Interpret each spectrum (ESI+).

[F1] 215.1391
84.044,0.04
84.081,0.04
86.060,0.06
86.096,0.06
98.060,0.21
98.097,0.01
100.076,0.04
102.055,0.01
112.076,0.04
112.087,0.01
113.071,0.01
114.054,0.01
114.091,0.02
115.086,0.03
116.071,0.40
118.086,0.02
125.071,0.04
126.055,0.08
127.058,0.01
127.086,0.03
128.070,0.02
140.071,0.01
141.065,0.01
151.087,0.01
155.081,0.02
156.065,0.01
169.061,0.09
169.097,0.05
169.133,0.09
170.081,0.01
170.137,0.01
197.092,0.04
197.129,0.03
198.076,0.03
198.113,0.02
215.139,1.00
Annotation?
Likely formula C10H18N2O3 ([M+H]+, ion C10H19N2O3+). (p = 0.98). Eluted at 27 s.
Peak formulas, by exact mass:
84.044 C4H6NO+
84.081 C5H10N+
86.060 C4H8NO+
86.096 C5H12N+
98.060 C5H8NO+
100.076 C5H10NO+
112.076 C6H10NO+
115.086 C5H11N2O+
116.071 C5H10NO2+ (C5H9NO lost)
118.086 C5H12NO2+ (C5H7NO lost)
125.071 C6H9N2O+ (C4H10O2 lost)
126.055 C6H8NO2+ (C4H11NO lost)
127.086 C6H11N2O+ (C4H8O2 lost)
169.097 C8H13N2O2+ (C2H6O lost)
169.133 C9H17N2O+ (CH2O2 lost)
197.129 C10H17N2O2+ (H2O lost)
198.113 C10H16NO3+ (NH3 lost)
215.139 C10H19N2O3+ (precursor)

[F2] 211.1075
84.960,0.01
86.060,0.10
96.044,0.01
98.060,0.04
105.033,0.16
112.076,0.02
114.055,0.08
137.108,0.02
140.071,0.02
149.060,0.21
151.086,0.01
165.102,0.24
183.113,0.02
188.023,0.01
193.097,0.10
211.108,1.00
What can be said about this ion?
Likely formula C10H14N2O3 ([M+H]+, ion C10H15N2O3+). Likely class: Carboxylic acids and derivatives. (p = 0.78). Eluted at 28 s.
Structure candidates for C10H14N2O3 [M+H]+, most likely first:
Cyclic-Pro-hyp, O=C1C2CC(O)CN2C(=O)C2CCCN12, p=24%
Pelopurin A, O=C1C2CCCN2C(=O)C2(O)CCCN12, p=14%
C=CCC1C(=O)N2CCCC2C(=O)N1O, p=5%
none of these, p=57%
Peak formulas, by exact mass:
86.060 C4H8NO+
96.044 C5H6NO+
98.060 C5H8NO+
105.033 C7H5O+
112.076 C6H10NO+ (C4H5NO2 lost)
114.055 C5H8NO2+ (C5H7NO lost)
137.108 C8H13N2+ (C2H2O3 lost)
140.071 C7H10NO2+ (C3H5NO lost)
149.060 C9H9O2+ (CH6N2O lost)
165.102 C9H13N2O+ (CH2O2 lost)
183.113 C9H15N2O2+ (CO lost)
193.097 C10H13N2O2+ (H2O lost)
211.108 C10H15N2O3+ (precursor)

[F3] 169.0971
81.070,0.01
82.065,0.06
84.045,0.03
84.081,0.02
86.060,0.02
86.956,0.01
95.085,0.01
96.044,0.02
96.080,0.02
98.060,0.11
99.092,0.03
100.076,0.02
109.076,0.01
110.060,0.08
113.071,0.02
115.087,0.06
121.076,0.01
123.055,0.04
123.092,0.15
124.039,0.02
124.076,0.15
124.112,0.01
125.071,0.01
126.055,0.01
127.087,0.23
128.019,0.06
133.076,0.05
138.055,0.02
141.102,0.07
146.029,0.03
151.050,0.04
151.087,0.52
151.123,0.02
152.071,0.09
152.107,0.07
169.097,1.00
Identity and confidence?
The ion is C8H13N2O2+. (p = 1.00). Eluted at 29 s.
Peak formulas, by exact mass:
82.065 C5H8N+ (C3H5NO2 lost)
84.045 C4H6NO+ (C4H7NO lost)
96.044 C5H6NO+ (C3H7NO lost)
96.080 C6H10N+ (C2H3NO2 lost)
98.060 C5H8NO+ (C3H5NO lost)
99.092 C5H11N2+ (C3H2O2 lost)
110.060 C6H8NO+ (C2H5NO lost)
115.087 C5H11N2O+ (C3H2O lost)
123.055 C6H7N2O+ (C2H6O lost)
123.092 C7H11N2+ (CH2O2 lost)
124.076 C7H10NO+ (CH3NO lost)
127.087 C6H11N2O+ (C2H2O lost)
133.076 C8H9N2+ (2 H2O lost)
141.102 C7H13N2O+ (CO lost)
151.087 C8H11N2O+ (H2O lost)
152.071 C8H10NO2+ (NH3 lost)
169.097 C8H13N2O2+ (precursor)

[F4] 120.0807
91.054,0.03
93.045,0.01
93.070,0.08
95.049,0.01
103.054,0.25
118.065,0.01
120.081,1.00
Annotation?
The ion is C8H10N+. (p = 1.00). Eluted at 30 s.
Peak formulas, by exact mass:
91.054 C7H7+ (CH3N lost)
93.070 C7H9+ (HCN lost)
103.054 C8H7+ (NH3 lost)
120.081 C8H10N+ (precursor)

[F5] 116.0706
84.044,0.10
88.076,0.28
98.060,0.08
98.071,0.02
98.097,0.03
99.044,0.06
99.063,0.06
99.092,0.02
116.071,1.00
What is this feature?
The ion is C5H10NO2+. (p = 1.00). Eluted at 31 s.
Peak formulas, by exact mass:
84.044 C4H6NO+ (CH4O lost)
88.076 C4H10NO+ (CO lost)
98.060 C5H8NO+ (H2O lost)
99.044 C5H7O2+ (NH3 lost)
116.071 C5H10NO2+ (precursor)

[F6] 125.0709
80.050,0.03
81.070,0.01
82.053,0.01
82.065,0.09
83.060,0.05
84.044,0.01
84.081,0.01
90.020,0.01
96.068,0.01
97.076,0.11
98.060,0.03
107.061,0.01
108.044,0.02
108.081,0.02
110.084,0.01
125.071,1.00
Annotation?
Likely formula C6H8N2O ([M+H]+, ion C6H9N2O+). (p = 0.94). Eluted at 32 s.
Structure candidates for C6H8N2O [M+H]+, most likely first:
4,6-dimethyl-1H-pyrimidin-2-one, Cc1cc(C)[nH]c(=O)n1, p=7%
6-methyl-2-methylidene-1H-pyrimidin-4-one, C=C1NC(=O)C=C(C)N1, p=6%
none of these, p=87%
Peak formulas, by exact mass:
80.050 C5H6N+ (CH3NO lost)
82.065 C5H8N+ (HNCO lost)
83.060 C4H7N2+ (C2H2O lost)
84.044 C4H6NO+ (C2H3N lost)
97.076 C5H9N2+ (CO lost)
98.060 C5H8NO+ (HCN lost)
107.061 C6H7N2+ (H2O lost)
108.044 C6H6NO+ (NH3 lost)
125.071 C6H9N2O+ (precursor)

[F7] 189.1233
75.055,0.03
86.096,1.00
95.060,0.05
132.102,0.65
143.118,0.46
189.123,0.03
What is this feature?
Likely formula C8H16N2O3 ([M+H]+, ion C8H17N2O3+). (p = 0.98). Eluted at 34 s.
Structure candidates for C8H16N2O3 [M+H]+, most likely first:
Gly-Ile, CCC(C)C(NC(=O)CN)C(=O)O, p=16%
Gly-Leu, CC(C)CC(NC(=O)CN)C(=O)O, p=12%
none of these, p=72%
Peak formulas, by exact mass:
86.096 C5H12N+
95.060 C5H7N2+ (C3H10O3 lost)
132.102 C6H14NO2+ (C2H3NO lost)
143.118 C7H15N2O+ (CH2O2 lost)
189.123 C8H17N2O3+ (precursor)

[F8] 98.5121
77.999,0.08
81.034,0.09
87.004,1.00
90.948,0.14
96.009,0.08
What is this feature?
Not annotated. Eluted at 37 s.

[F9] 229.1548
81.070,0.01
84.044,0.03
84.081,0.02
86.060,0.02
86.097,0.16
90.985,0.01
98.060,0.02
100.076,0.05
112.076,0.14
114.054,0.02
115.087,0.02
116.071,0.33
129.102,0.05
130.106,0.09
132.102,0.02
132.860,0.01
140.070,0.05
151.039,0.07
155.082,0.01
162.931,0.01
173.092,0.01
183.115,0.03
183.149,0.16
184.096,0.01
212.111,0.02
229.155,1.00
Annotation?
Likely formula C11H20N2O3 ([M+H]+, ion C11H21N2O3+). (p = 0.96). Eluted at 37 s.
Structure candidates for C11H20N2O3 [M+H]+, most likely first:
Leucylproline, CC(C)CC(N)C(=O)N1CCCC1C(=O)O, p=5%
Pro-ile, CCC(C)C(NC(=O)C1CCCN1)C(=O)O, p=4%
H-Ile-Pro-OH, CCC(C)C(N)C(=O)N1CCCC1C(=O)O, p=4%
none of these, p=87%
Peak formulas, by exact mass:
81.070 C6H9+
84.044 C4H6NO+
84.081 C5H10N+
86.060 C4H8NO+
86.097 C5H12N+
98.060 C5H8NO+
100.076 C5H10NO+
112.076 C6H10NO+
114.054 C5H8NO2+
115.087 C5H11N2O+
116.071 C5H10NO2+
129.102 C6H13N2O+
132.102 C6H14NO2+ (C5H7NO lost)
140.070 C7H10NO2+ (C4H11NO lost)
155.082 C7H11N2O2+ (C4H10O lost)
183.149 C10H19N2O+ (CH2O2 lost)
184.096 C9H14NO3+ (C2H7N lost)
229.155 C11H21N2O3+ (precursor)

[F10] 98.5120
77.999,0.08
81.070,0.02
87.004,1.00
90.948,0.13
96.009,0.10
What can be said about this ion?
Unassigned. Eluted at 44 s.

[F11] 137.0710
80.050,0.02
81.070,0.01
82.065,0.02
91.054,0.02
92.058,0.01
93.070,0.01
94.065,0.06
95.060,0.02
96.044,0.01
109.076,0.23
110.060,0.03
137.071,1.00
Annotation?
The ion is C7H9N2O+. (p = 1.00). Eluted at 45 s.
Peak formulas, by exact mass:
80.050 C5H6N+ (C2H3NO lost)
81.070 C6H9+ (CN2O lost)
82.065 C5H8N+ (C2HNO lost)
94.065 C6H8N+ (HNCO lost)
95.060 C5H7N2+ (C2H2O lost)
96.044 C5H6NO+ (C2H3N lost)
109.076 C6H9N2+ (CO lost)
110.060 C6H8NO+ (HCN lost)
137.071 C7H9N2O+ (precursor)

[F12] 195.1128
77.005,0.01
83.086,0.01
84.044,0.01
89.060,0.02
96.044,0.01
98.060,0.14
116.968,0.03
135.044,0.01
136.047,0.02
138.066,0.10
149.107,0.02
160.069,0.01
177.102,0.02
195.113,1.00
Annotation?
The ion is C10H15N2O2+. (p = 0.91). Eluted at 50 s.
Peak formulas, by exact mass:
83.086 C6H11+
84.044 C4H6NO+
96.044 C5H6NO+ (C5H9NO lost)
98.060 C5H8NO+ (C5H7NO lost)
135.044 C8H7O2+ (C2H8N2 lost)
149.107 C9H13N2+ (CH2O2 lost)
177.102 C10H13N2O+ (H2O lost)
195.113 C10H15N2O2+ (precursor)

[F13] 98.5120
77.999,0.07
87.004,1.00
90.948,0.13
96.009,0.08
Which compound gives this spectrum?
No annotation. Eluted at 52 s.

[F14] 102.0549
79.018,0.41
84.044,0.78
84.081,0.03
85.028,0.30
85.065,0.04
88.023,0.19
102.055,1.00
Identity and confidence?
Likely formula C4H7NO2 ([M+H]+, ion C4H8NO2+). (p = 0.99). Eluted at 52 s.
Structure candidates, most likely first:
.gamma.-Amino-.beta.-hydroxybutyric acid, NCC(O)CC(=O)O as [M+H-H2O]+, p=19%
4-aminobut-2-enoic acid, NCC=CC(=O)O as [M+H]+, p=4%
3-iminobutanoic acid, CC(=N)CC(=O)O as [M+H]+, p=3%
none of these, p=74%
Peak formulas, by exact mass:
84.044 C4H6NO+ (H2O lost)
85.028 C4H5O2+ (NH3 lost)
102.055 C4H8NO2+ (precursor)

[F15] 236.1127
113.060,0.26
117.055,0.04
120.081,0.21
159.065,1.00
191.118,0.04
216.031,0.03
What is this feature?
The ion is C9H18NO6+. (p = 1.00). Eluted at 52 s.
Peak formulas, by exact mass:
113.060 C6H9O2+
159.065 C7H11O4+ (C2H7NO2 lost)

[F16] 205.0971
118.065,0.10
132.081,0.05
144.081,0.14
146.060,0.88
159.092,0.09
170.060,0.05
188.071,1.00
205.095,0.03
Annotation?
[M+H]+ of Tryptophan (C11H12N2O2); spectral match. c1[nH]c2ccccc2c1CC(N)C(=O)O Ambiguous: O=C(O)CNCc1c[nH]c2ccccc12 fits too. Eluted at 53 s.
Peak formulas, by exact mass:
118.065 C8H8N+ (C3H5NO2 lost)
132.081 C9H10N+ (C2H3NO2 lost)
144.081 C10H10N+ (CH3NO2 lost)
146.060 C9H8NO+ (C2H5NO lost)
159.092 C10H11N2+ (CH2O2 lost)
170.060 C11H8NO+ (H2O + NH3 lost)
188.071 C11H10NO2+ (NH3 lost)
205.095 C11H13N2O2+ (precursor)

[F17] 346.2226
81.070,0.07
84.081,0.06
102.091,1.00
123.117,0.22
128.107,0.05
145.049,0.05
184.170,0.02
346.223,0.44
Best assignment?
Likely formula C17H31NO6 ([M+H]+, ion C17H32NO6+). (p = 0.99). Eluted at 62 s.
Structure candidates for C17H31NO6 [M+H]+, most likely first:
CC1(C)CC(OC(=O)CCC(=O)OCCO)CC(C)(C)N1CCO (in silico), p=16%
CC1(C)CC(OCCOC(=O)CCC(=O)O)CC(C)(C)N1CCO (in silico), p=5%
none of these, p=79%
Peak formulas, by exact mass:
81.070 C6H9+
84.081 C5H10N+
102.091 C5H12NO+
123.117 C9H15+
128.107 C7H14NO+
145.049 C6H9O4+
346.223 C17H32NO6+ (precursor)

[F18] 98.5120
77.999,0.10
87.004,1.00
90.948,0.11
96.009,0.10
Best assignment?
No confident match or formula. Eluted at 72 s.

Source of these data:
Sample origin: Homo sapiens
Mass spectrometer: Q Exactive
Material: tooth powder
Clinical group: no disease reported
Method: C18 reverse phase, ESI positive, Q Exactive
Extract: methanol-water (1:1)
Data set: phase2 1000 teeth
Keywords: Teeth, Stains
